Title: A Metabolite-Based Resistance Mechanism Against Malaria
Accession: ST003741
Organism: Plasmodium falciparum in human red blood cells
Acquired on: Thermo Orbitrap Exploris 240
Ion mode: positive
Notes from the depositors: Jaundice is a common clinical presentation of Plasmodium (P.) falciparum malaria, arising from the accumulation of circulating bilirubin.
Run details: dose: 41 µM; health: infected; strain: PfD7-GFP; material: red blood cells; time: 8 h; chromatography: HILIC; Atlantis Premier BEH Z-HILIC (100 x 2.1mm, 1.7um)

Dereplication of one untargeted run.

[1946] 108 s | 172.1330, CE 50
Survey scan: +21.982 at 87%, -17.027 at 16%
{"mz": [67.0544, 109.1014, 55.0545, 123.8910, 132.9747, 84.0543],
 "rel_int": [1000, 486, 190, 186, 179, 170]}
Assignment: Ion formula C9H18NO2+; adduct and structure open. Estimated probability 1.00.
Peak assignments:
55.0545: C4H7+
67.0544: C5H7+
109.1014: C8H13+ (CH5NO2 lost)

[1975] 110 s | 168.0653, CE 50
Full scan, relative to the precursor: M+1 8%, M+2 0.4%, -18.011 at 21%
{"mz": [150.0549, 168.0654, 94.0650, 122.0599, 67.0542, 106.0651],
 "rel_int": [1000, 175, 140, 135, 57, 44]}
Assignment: Ion C8H10NO3+, likely [M+H]+ of C8H9NO3; structure open. Likely class: Pyridines and derivatives. Estimated probability 1.00.
Peak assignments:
67.0542: C5H7+
94.0650: C6H8N+ (C2H2O3 lost)
106.0651: C7H8N+ (CH2O3 lost)
122.0599: C7H8NO+ (CH2O2 lost)
150.0549: C8H8NO2+ (H2O lost)
168.0654: C8H10NO3+ precursor
Ranked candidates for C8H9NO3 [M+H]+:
Pyridoxal, Cc1ncc(CO)c(C=O)c1O, p=0.15
not listed, p=0.85

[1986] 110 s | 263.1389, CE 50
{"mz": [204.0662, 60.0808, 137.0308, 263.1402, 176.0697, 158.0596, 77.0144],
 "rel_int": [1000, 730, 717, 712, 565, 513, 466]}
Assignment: Ion formula C14H19N2O3+; adduct and structure open. Estimated probability 0.98.
Peak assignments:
60.0808: C3H10N+
158.0596: C10H8NO+
176.0697: C10H10NO2+ (C4H9NO lost)
204.0662: C11H10NO3+ (C3H9N lost)
263.1402: C14H19N2O3+ precursor
Ranked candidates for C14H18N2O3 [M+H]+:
C[N+](C)(C)C(Cc1c[nH]c2ccc(O)cc12)C(=O)[O-], p=0.35
not listed, p=0.65

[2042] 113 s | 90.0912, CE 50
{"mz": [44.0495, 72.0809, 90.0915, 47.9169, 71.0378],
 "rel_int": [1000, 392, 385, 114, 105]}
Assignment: Ion C4H12NO+, likely [M+H]+ of C4H11NO; structure open. Estimated probability 0.98.
Peak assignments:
44.0495: C2H6N+ (C2H6O lost)
72.0809: C4H10N+ (H2O lost)
90.0915: C4H12NO+ precursor
Ranked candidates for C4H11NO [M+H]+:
Dimethylethanolamine, CN(C)CCO, p=0.23
2-ethoxyethanamine, CCOCCN, p=0.17
3-aminobutan-1-ol, CC(N)CCO, p=0.05
2-(ethylamino)ethanol, CCNCCO, p=0.03
3-(methylamino)propan-1-ol, CNCCCO, p=0.03
not listed, p=0.49

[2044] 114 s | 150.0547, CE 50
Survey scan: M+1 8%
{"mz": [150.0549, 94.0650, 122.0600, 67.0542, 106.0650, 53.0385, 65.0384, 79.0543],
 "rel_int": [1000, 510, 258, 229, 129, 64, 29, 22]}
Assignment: Ion formula C8H8NO2+; adduct and structure open. Estimated probability 1.00.
Peak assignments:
53.0385: C4H5+ (C4H3NO2 lost)
65.0384: C5H5+ (C3H3NO2 lost)
67.0542: C5H7+ (C3HNO2 lost)
79.0543: C6H7+ (C2HNO2 lost)
94.0650: C6H8N+ (C2O2 lost)
106.0650: C7H8N+ (CO2 lost)
122.0600: C7H8NO+ (CO lost)
150.0549: C8H8NO2+ precursor
